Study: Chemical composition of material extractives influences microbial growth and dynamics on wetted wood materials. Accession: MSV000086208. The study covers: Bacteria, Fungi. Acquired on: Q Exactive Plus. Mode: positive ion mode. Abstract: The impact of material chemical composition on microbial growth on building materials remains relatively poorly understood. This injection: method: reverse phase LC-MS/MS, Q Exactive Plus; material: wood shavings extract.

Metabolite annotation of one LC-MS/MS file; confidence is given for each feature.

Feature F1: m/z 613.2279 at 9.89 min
131.049 / 7% = C9H7O+; 137.060 / 78% = C8H9O2+; 145.064 / 5% = C10H9O+; 149.060 / 7% = C9H9O2+; 151.039 / 15% = C8H7O3+; 151.075 / 5% = C9H11O2+; 153.055 / 12% = C8H9O3+; 161.060 / 14% = C10H9O2+; 165.055 / 14% = C9H9O3+; 167.070 / 100% = C9H11O3+; 173.059 / 12% = C11H9O2+; 175.076 / 6% = C11H11O2+; 177.055 / 18% = C10H9O3+; 181.050 / 52% = C9H9O4+; 181.085 / 7% = C10H13O3+; 182.053 / 5%; 184.073 / 6%; 191.070 / 41% = C11H11O3+; 203.071 / 5% = C12H11O3+; 205.086 / 8% = C12H13O3+; 207.066 / 11% = C11H11O4+; 209.081 / 7% = C11H13O4+; 217.085 / 5% = C13H13O3+; 235.096 / 8% = C13H15O4+; 325.106 / 12% = C19H17O5+; 339.122 / 5% = C20H19O5+; 357.132 / 13% = C20H21O6+; 387.143 / 8% = C21H23O7+
Likely formula C32H36O12 ([M+H]+, ion C32H37O12+). Likely class: Furanoid lignans.

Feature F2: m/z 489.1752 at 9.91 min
107.049 / 12% = C7H7O+; 151.075 / 23% = C9H11O2+; 165.055 / 19% = C9H9O3+; 167.070 / 49% = C9H11O3+; 173.060 / 8% = C11H9O2+; 178.062 / 11% = C10H10O3+•; 179.070 / 8% = C10H11O3+; 181.049 / 90% = C9H9O4+; 187.075 / 8% = C12H11O2+; 189.091 / 9% = C12H13O2+; 191.070 / 9% = C11H11O3+; 201.055 / 8% = C12H9O3+; 202.099 / 29% = C13H14O2+•; 204.078 / 25% = C12H12O3+•; 205.086 / 7% = C12H13O3+; 207.065 / 20% = C11H11O4+; 216.077 / 13% = C13H12O3+•; 217.085 / 13% = C13H13O3+; 218.058 / 10%; 219.101 / 23% = C13H15O3+; 221.081 / 57% = C12H13O4+; 228.078 / 7%; 233.081 / 60% = C13H13O4+; 235.060 / 42% = C12H11O5+; 287.091 / 100% = C16H15O5+; 288.095 / 9%; 367.117 / 7% = C21H19O6+; 370.142 / 11% = C21H22O6+•
Composition C25H29O10+; not identified further.

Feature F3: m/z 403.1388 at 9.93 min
107.049 / 12% = C7H7O+; 131.049 / 16% = C9H7O+; 133.065 / 16% = C9H9O+; 137.060 / 18% = C8H9O2+; 147.044 / 14% = C9H7O2+; 149.060 / 10% = C9H9O2+; 151.039 / 21% = C8H7O3+; 153.055 / 21% = C8H9O3+; 161.060 / 35% = C10H9O2+; 162.067 / 17% = C10H10O2+•; 165.055 / 41% = C9H9O3+; 167.034 / 9% = C8H7O4+; 167.070 / 88% = C9H11O3+; 168.074 / 10%; 177.055 / 28% = C10H9O3+; 179.070 / 9% = C10H11O3+; 181.049 / 100% = C9H9O4+; 189.054 / 22% = C11H9O3+; 191.070 / 19% = C11H11O3+; 192.078 / 41% = C11H12O3+•; 193.049 / 11% = C10H9O4+; 193.085 / 11% = C11H13O3+; 207.065 / 29% = C11H11O4+; 217.050 / 24% = C12H9O4+; 219.065 / 13% = C12H11O4+; 221.081 / 30% = C12H13O4+; 249.076 / 45% = C13H13O5+; 337.070 / 13% = C19H13O6+
Best ion formula, uncertain: C21H23O8+. This ion alone may not settle the call.

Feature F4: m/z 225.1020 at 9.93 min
73.065 / 2%; 95.049 / 2%; 106.065 / 18% = C7H8N+; 113.964 / 2%; 120.044 / 1%; 123.044 / 1%; 132.044 / 100% = C8H6NO+; 133.048 / 5%; 141.958 / 2%; 143.959 / 1%; 149.023 / 1%; 149.096 / 1%; 150.027 / 2%; 155.070 / 1%; 165.055 / 1%; 180.081 / 1%; 182.096 / 2%; 207.065 / 1%; 225.102 / 33% = precursor
Composition C14H13N2O+; not identified further.

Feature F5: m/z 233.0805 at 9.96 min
111.044 / 5% = C6H7O2+; 115.054 / 5% = C9H7+; 131.049 / 3%; 133.065 / 5% = C9H9O+; 144.057 / 15% = C10H8O+•; 145.065 / 99% = C10H9O+; 146.068 / 7%; 147.044 / 8% = C9H7O2+; 155.049 / 7% = C11H7O+; 155.070 / 6%; 159.044 / 3%; 159.080 / 11% = C11H11O+; 162.067 / 22% = C10H10O2+•; 163.074 / 3%; 172.052 / 7%; 173.081 / 10%; 176.046 / 13% = C10H8O3+•; 183.044 / 6% = C12H7O2+; 184.053 / 8%; 187.075 / 60% = C12H11O2+; 188.078 / 3%; 193.049 / 15% = C10H9O4+; 203.070 / 3%; 215.070 / 100% = C13H11O3+; 215.143 / 4%; 216.074 / 8%; 217.107 / 18%; 233.080 / 16% = precursor
Composition C13H13O4+; not identified further. Co-elutes with F2, which gives this ion as a fragment: possibly formed in the source.

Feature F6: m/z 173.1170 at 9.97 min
57.070 / 6% = C4H9+; 59.049 / 7% = C3H7O+; 67.004 / 3%; 67.054 / 78% = C5H7+; 81.070 / 7% = C6H9+; 85.064 / 5% = C5H9O+; 91.054 / 4% = C7H7+; 93.069 / 6% = C7H9+; 95.085 / 31% = C7H11+; 104.008 / 4%; 109.101 / 100% = C8H13+; 110.104 / 4%; 111.044 / 4% = C6H7O2+; 111.081 / 3%; 119.085 / 16% = C9H11+; 130.159 / 14%; 132.003 / 39%; 132.044 / 46%; 132.081 / 8%; 137.096 / 6% = C9H13O+; 145.064 / 4%; 155.070 / 8%; 155.106 / 8% = C9H15O2+
Likely formula C9H16O3 ([M+H]+, ion C9H17O3+).

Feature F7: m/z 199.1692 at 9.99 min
55.054 / 20% = C4H7+; 57.070 / 26% = C4H9+; 67.054 / 50% = C5H7+; 69.070 / 77% = C5H9+; 71.049 / 19% = C4H7O+; 74.096 / 80%; 79.054 / 42% = C6H7+; 81.070 / 100% = C6H9+; 83.085 / 31% = C6H11+; 85.065 / 30% = C5H9O+; 93.070 / 52% = C7H9+; 95.086 / 83% = C7H11+; 96.961 / 11%; 97.065 / 13% = C6H9O+; 107.085 / 70% = C8H11+; 109.101 / 36% = C8H13+; 111.117 / 32% = C8H15+; 117.960 / 11%; 121.101 / 65% = C9H13+; 128.951 / 21%; 135.117 / 24% = C10H15+; 140.047 / 32%; 144.081 / 25%; 158.154 / 23%; 163.148 / 39% = C12H19+; 168.078 / 24%; 172.075 / 11%; 184.073 / 25%
Composition C12H23O2+; not identified further.

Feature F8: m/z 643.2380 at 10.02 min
107.049 / 4% = C7H7O+; 131.049 / 8% = C9H7O+; 137.060 / 7% = C8H9O2+; 153.055 / 7% = C8H9O3+; 155.070 / 4% = C8H11O3+; 161.060 / 6% = C10H9O2+; 163.076 / 6% = C10H11O2+; 165.055 / 7% = C9H9O3+; 167.070 / 44% = C9H11O3+; 173.060 / 6% = C11H9O2+; 175.075 / 4% = C11H11O2+; 181.049 / 100% = C9H9O4+; 182.053 / 6%; 187.076 / 5% = C12H11O2+; 191.070 / 99% = C11H11O3+; 192.075 / 5%; 193.050 / 5%; 193.086 / 4% = C11H13O3+; 205.086 / 6% = C12H13O3+; 207.065 / 12% = C11H11O4+; 207.102 / 4%; 208.072 / 8%; 209.081 / 5% = C11H13O4+; 219.101 / 9% = C13H15O3+; 233.080 / 12% = C13H13O4+; 235.095 / 10% = C13H15O4+; 263.092 / 6% = C14H15O5+; 267.102 / 5%
Neutral formula C33H38O13 ([M+H]+); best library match HDPP-syringaresinol, SMILES COc1cc(C(=O)C(CO)Oc2c(OC)cc(C3OCC4C(c5cc(OC)c(O)c(OC)c5)OCC34)cc2OC)cc(OC)c1O.

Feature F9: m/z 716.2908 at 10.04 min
93.033 / 4%; 121.065 / 6% = C8H9O+; 131.049 / 5% = C9H7O+; 137.060 / 4% = C8H9O2+; 149.060 / 13% = C9H9O2+; 151.075 / 4% = C9H11O2+; 153.091 / 5% = C9H13O2+; 161.060 / 4% = C10H9O2+; 167.070 / 30% = C9H11O3+; 173.060 / 4% = C11H9O2+; 175.075 / 5% = C11H11O2+; 177.055 / 15% = C10H9O3+; 178.062 / 6%; 181.049 / 50% = C9H9O4+; 181.085 / 12% = C10H13O3+; 187.075 / 5% = C12H11O2+; 191.070 / 100% = C11H11O3+; 192.074 / 5%; 205.086 / 4% = C12H13O3+; 207.064 / 5% = C11H11O4+; 209.080 / 18% = C11H13O4+; 219.101 / 10% = C13H15O3+; 221.081 / 5% = C12H13O4+; 233.081 / 8% = C13H13O4+; 235.060 / 5% = C12H11O5+; 235.096 / 6% = C13H15O4+; 263.091 / 7% = C14H15O5+; 267.101 / 4% = C17H15O3+
Likely formula C36H42O14 ([M+NH4]+, ion C36H46NO14+). Likely class: Furanoid lignans.

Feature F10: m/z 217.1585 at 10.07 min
55.054 / 7% = C4H7+; 69.070 / 4% = C5H9+; 81.070 / 18% = C6H9+; 83.049 / 100% = C5H7O+; 95.085 / 7% = C7H11+; 105.070 / 7% = C8H9+; 107.085 / 4% = C8H11+; 111.044 / 15%; 119.086 / 14% = C9H11+; 121.101 / 5% = C9H13+; 125.096 / 6% = C8H13O+; 131.085 / 3%; 133.101 / 4%; 135.117 / 4% = C10H15+; 143.085 / 4%; 145.101 / 4%; 147.116 / 6% = C11H15+; 149.096 / 57% = C10H13O+; 150.099 / 4%; 155.070 / 27%; 157.101 / 5% = C12H13+; 160.052 / 5%; 161.096 / 5% = C11H13O+; 173.081 / 24%; 175.112 / 4% = C12H15O+; 199.075 / 5%; 199.148 / 5% = C15H19+; 217.158 / 41% = precursor
Composition C15H21O+; not identified further.

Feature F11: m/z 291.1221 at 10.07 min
79.054 / 6% = C6H7+; 83.049 / 3%; 103.054 / 5% = C8H7+; 111.856 / 3%; 119.085 / 3%; 121.065 / 6% = C8H9O+; 131.049 / 100% = C9H7O+; 132.052 / 5%; 137.023 / 3%; 137.059 / 6% = C8H9O2+; 145.101 / 4%; 151.039 / 7% = C8H7O3+; 163.075 / 13% = C10H11O2+; 171.080 / 15% = C12H11O+; 181.064 / 3%; 188.081 / 4%; 198.834 / 3%; 199.075 / 18% = C13H11O2+; 203.106 / 24% = C13H15O2+; 207.103 / 3%; 217.085 / 4% = C13H13O3+; 227.070 / 4%; 231.102 / 26% = C14H15O3+; 259.096 / 4% = C15H15O4+; 263.127 / 18% = C15H19O4+; 273.115 / 4%; 291.124 / 3% = precursor
Best ion formula, uncertain: C16H19O5+.

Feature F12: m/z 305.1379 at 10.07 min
69.070 / 5% = C5H9+; 75.026 / 8%; 81.070 / 4% = C6H9+; 91.054 / 6% = C7H7+; 93.070 / 6% = C7H9+; 95.085 / 2%; 105.070 / 2%; 107.085 / 4% = C8H11+; 111.117 / 4% = C8H15+; 119.086 / 2%; 121.065 / 100% = C8H9O+; 121.101 / 2%; 122.068 / 4%; 125.096 / 1%; 127.112 / 1%; 135.117 / 1%; 137.060 / 2%; 147.116 / 1%; 149.132 / 2%; 151.039 / 2%; 159.117 / 2%; 181.049 / 1%; 205.158 / 1%; 212.238 / 2%; 245.081 / 5% = C14H13O4+; 249.012 / 1%; 286.219 / 20%; 287.222 / 9%
Likely formula C17H20O5 ([M+H]+, ion C17H21O5+).
Possible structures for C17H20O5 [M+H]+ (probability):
Oleocanthal, CC=C(C=O)C(CC=O)CC(=O)OCCc1ccc(O)cc1 (0.34)
none of these (0.66)

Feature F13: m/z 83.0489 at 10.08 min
53.002 / 2%; 53.039 / 13% = C4H5+; 55.055 / 100% = C4H7+; 56.050 / 17%; 59.049 / 3%; 79.978 / 3%; 83.049 / 77% = precursor
Composition C5H7O+; not identified further.

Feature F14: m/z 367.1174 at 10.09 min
81.069 / 8% = C6H9+; 99.044 / 6% = C5H7O2+; 121.065 / 91% = C8H9O+; 122.068 / 9%; 137.059 / 9% = C8H9O2+; 162.015 / 5%; 170.843 / 5%; 175.076 / 10% = C11H11O2+; 236.084 / 7%; 261.092 / 29% = C18H13O2+; 279.102 / 8% = C18H15O3+; 289.085 / 39% = C19H13O3+; 292.071 / 8%; 307.097 / 44% = C19H15O4+; 317.080 / 12% = C20H13O4+; 335.053 / 10%; 335.090 / 100% = C20H15O5+; 336.096 / 28%
Composition C21H19O6+; not identified further.

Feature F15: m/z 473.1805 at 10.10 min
81.033 / 9% = C5H5O+; 107.049 / 7% = C7H7O+; 151.075 / 21% = C9H11O2+; 167.070 / 28% = C9H11O3+; 173.060 / 8% = C11H9O2+; 187.075 / 9% = C12H11O2+; 188.083 / 100% = C12H12O2+•; 189.088 / 8%; 199.075 / 17% = C13H11O2+; 201.091 / 11% = C13H13O2+; 202.062 / 18% = C12H10O3+•; 202.099 / 11% = C13H14O2+•; 205.086 / 7% = C12H13O3+; 213.091 / 58% = C14H13O2+; 214.095 / 6%; 217.086 / 22% = C13H13O3+; 218.093 / 9%; 221.081 / 13% = C12H13O4+; 227.070 / 28% = C14H11O3+; 231.102 / 6% = C14H15O3+; 241.086 / 23% = C15H13O3+; 259.096 / 40% = C15H15O4+; 271.096 / 27% = C16H15O4+; 314.115 / 8%; 351.122 / 5% = C21H19O5+; 366.146 / 5%; 369.095 / 7%; 384.119 / 15% = C21H20O7+•
Composition C25H29O9+; not identified further.

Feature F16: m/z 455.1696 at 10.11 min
107.049 / 13% = C7H7O+; 137.060 / 30% = C8H9O2+; 151.075 / 73% = C9H11O2+; 165.055 / 9% = C9H9O3+; 167.070 / 100% = C9H11O3+; 178.062 / 11% = C10H10O3+•; 189.091 / 10% = C12H13O2+; 193.049 / 9% = C10H9O4+; 202.099 / 29% = C13H14O2+•; 217.085 / 37% = C13H13O3+; 221.081 / 87% = C12H13O4+; 259.097 / 9% = C15H15O4+; 271.096 / 66% = C16H15O4+; 291.101 / 10% = C19H15O3+; 292.108 / 9%; 299.091 / 21% = C17H15O5+; 301.107 / 20% = C17H17O5+; 305.117 / 9% = C20H17O3+; 314.114 / 54% = C18H18O5+•; 319.096 / 11% = C20H15O4+; 322.119 / 23% = C20H18O4+•; 335.127 / 12% = C21H19O4+; 339.124 / 10%; 351.122 / 43% = C21H19O5+; 354.145 / 12% = C21H22O5+•; 366.146 / 29% = C22H22O5+•; 369.097 / 10% = C20H17O7+; 384.119 / 40% = C21H20O7+•
Best ion formula, uncertain: C25H27O8+.

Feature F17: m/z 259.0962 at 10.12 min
57.037 / 3%; 81.070 / 8% = C6H9+; 93.070 / 6% = C7H9+; 95.085 / 4%; 121.101 / 5%; 123.117 / 6%; 163.148 / 8%; 173.060 / 4%; 188.083 / 100% = C12H12O2+•; 189.087 / 4%; 199.074 / 18% = C13H11O2+; 202.063 / 17% = C12H10O3+•; 213.091 / 44% = C14H13O2+; 227.070 / 17% = C14H11O3+; 241.086 / 16% = C15H13O3+; 259.096 / 7% = precursor
Composition C15H15O4+; not identified further. Possibly an in-source product of F15.

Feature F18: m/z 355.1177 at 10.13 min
75.026 / 12%; 81.070 / 5% = C6H9+; 93.070 / 12% = C7H9+; 107.086 / 5% = C8H11+; 118.077 / 4%; 121.065 / 4% = C8H9O+; 131.049 / 6% = C9H7O+; 133.101 / 6% = C10H13+; 137.060 / 40% = C8H9O2+; 161.060 / 4%; 161.097 / 23% = C11H13O+; 163.075 / 4%; 167.070 / 4%; 171.044 / 15% = C11H7O2+; 175.075 / 4% = C11H11O2+; 176.120 / 6%; 177.091 / 5% = C11H13O2+; 199.039 / 100% = C12H7O3+; 200.042 / 7%; 201.056 / 4%; 203.070 / 7% = C12H11O3+; 216.042 / 7%; 231.065 / 36% = C13H11O4+; 249.184 / 23%; 277.087 / 4%; 279.858 / 4%; 305.081 / 5% = C19H13O4+; 323.091 / 4% = C19H15O5+
Likely formula C20H18O6 ([M+H]+, ion C20H19O6+).
Possible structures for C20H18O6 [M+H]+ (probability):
COc1cc(C2Oc3c(OC)cc(C=CC=O)cc3C2C=O)ccc1O (0.10)
COc1cc(C=C(C=O)C(C=O)=Cc2ccc(O)c(OC)c2)ccc1O (0.08)
COc1cc(C=C(C=O)c2c(C=CC=O)ccc(OC)c2O)ccc1O (0.04)
none of these (0.78)

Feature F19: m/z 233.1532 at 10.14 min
83.049 / 14% = C5H7O+; 95.085 / 13% = C7H11+; 105.070 / 15% = C8H9+; 107.085 / 20% = C8H11+; 113.060 / 28% = C6H9O2+; 119.085 / 50% = C9H11+; 121.101 / 15% = C9H13+; 131.085 / 22% = C10H11+; 133.101 / 36% = C10H13+; 135.080 / 24% = C9H11O+; 135.117 / 61% = C10H15+; 145.065 / 40% = C10H9O+; 145.101 / 44% = C11H13+; 147.117 / 18% = C11H15+; 149.096 / 53% = C10H13O+; 159.080 / 21% = C11H11O+; 173.080 / 18%; 173.096 / 34% = C12H13O+; 173.131 / 17% = C13H17+; 175.111 / 25% = C12H15O+; 187.075 / 20%; 187.148 / 30% = C14H19+; 193.049 / 37%; 205.159 / 45% = C14H21O+; 215.070 / 38%; 215.143 / 49% = C15H19O+; 217.107 / 25%; 233.153 / 100% = precursor
Composition C15H21O2+; not identified further.

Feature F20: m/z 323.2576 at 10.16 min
79.918 / 4%; 81.070 / 27% = C6H9+; 83.049 / 5% = C5H7O+; 85.065 / 6% = C5H9O+; 93.069 / 23% = C7H9+; 95.085 / 25% = C7H11+; 105.070 / 13% = C8H9+; 107.085 / 30% = C8H11+; 109.101 / 29% = C8H13+; 119.085 / 9% = C9H11+; 121.065 / 100% = C8H9O+; 121.101 / 11% = C9H13+; 122.068 / 12%; 123.080 / 6% = C8H11O+; 125.096 / 9% = C8H13O+; 127.112 / 7% = C8H15O+; 133.101 / 21% = C10H13+; 135.116 / 23% = C10H15+; 145.101 / 8% = C11H13+; 147.117 / 7% = C11H15+; 159.116 / 23% = C12H15+; 172.864 / 6%; 201.163 / 10%
Composition C20H35O3+; not identified further.

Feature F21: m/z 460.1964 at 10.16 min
81.033 / 5% = C5H5O+; 131.049 / 6% = C9H7O+; 137.060 / 100% = C8H9O2+; 151.075 / 26% = C9H11O2+; 157.065 / 5% = C11H9O+; 161.060 / 5% = C10H9O2+; 163.076 / 5% = C10H11O2+; 175.075 / 24% = C11H11O2+; 187.075 / 12% = C12H11O2+; 188.083 / 40% = C12H12O2+•; 189.091 / 14% = C12H13O2+; 199.075 / 7% = C13H11O2+; 202.063 / 5%; 202.099 / 6%; 213.091 / 26% = C14H13O2+; 217.086 / 6% = C13H13O3+; 221.081 / 17% = C12H13O4+; 227.069 / 12% = C14H11O3+; 241.086 / 13% = C15H13O3+; 259.096 / 33% = C15H15O4+; 271.096 / 18% = C16H15O4+; 284.105 / 7%; 301.107 / 5% = C17H17O5+; 312.137 / 5%; 324.134 / 16% = C20H20O4+•; 336.134 / 5%; 353.133 / 7%; 354.144 / 5%
Level 4: C24H30NO8+.

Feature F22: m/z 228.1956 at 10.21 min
55.054 / 10% = C4H7+; 67.054 / 37% = C5H7+; 69.070 / 23% = C5H9+; 81.070 / 50% = C6H9+; 83.085 / 40% = C6H11+; 91.054 / 22% = C7H7+; 93.070 / 19% = C7H9+; 95.085 / 100% = C7H11+; 97.065 / 10% = C6H9O+; 97.101 / 18% = C7H13+; 101.964 / 19%; 105.070 / 9% = C8H9+; 107.085 / 19% = C8H11+; 109.101 / 60% = C8H13+; 111.080 / 9% = C7H11O+; 119.085 / 24% = C9H11+; 119.975 / 7%; 121.101 / 8% = C9H13+; 133.101 / 37% = C10H13+; 135.116 / 10% = C10H15+; 145.954 / 8%; 147.117 / 17% = C11H15+; 149.059 / 7%; 155.070 / 7%; 167.070 / 18%; 175.148 / 62% = C13H19+; 186.221 / 17%; 193.159 / 20% = C13H21O+
Composition C13H26NO2+; not identified further. Likely class: Fatty Acyls.
